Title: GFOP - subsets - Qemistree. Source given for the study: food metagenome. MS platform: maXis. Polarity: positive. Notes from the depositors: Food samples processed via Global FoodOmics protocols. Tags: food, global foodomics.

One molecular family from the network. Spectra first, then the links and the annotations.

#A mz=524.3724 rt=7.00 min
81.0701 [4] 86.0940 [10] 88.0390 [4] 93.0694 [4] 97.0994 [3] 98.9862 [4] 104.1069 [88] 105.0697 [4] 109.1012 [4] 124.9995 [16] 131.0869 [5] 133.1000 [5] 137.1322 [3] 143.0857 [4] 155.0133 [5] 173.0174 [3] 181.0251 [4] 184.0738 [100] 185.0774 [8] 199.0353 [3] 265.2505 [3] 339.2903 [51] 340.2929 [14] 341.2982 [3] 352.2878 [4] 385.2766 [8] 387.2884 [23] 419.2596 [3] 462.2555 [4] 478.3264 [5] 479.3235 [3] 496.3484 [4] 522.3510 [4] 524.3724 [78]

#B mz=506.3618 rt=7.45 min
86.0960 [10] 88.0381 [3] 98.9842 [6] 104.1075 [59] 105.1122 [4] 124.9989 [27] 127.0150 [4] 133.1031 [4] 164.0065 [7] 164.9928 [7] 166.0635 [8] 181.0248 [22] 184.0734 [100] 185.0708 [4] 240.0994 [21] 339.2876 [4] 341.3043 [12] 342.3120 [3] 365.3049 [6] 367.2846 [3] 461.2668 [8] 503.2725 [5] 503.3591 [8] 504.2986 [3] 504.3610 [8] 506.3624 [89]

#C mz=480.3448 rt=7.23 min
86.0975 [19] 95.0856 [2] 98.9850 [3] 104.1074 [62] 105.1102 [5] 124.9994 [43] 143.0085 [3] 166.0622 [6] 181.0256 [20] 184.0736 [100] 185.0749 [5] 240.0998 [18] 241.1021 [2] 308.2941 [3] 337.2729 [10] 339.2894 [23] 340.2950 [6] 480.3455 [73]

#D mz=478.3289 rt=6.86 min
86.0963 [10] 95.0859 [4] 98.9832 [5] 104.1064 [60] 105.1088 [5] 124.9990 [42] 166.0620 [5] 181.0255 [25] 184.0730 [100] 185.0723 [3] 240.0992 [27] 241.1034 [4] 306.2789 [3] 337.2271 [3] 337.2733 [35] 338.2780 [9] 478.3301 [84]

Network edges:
D to B: +28.0329, +C2H4
D to C: +2.0159, +H2
C to A: +44.0276, +C2H4O

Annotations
B: Fragment formulas: 181.0248 C5H10O5P+, 124.9989 C2H6O4P+, 104.1075 C5H14NO+. Lipid LPC O-18:2 (C26H52NO6P, [M+H]+); chains and positions are not fixed. Confidence 0.92.
D: Composition C24H49NO6P+; not identified further.
C: Ion C24H51NO6P+, likely [M+H]+ of C24H50NO6P; structure open. Class: Glycerophospholipids.
A: Peaks explained: 184.0738 C5H15NO4P+, 104.1069 C5H14NO+. Level 3: LPC 18:0 | C26H54NO7P | [M+H]+.
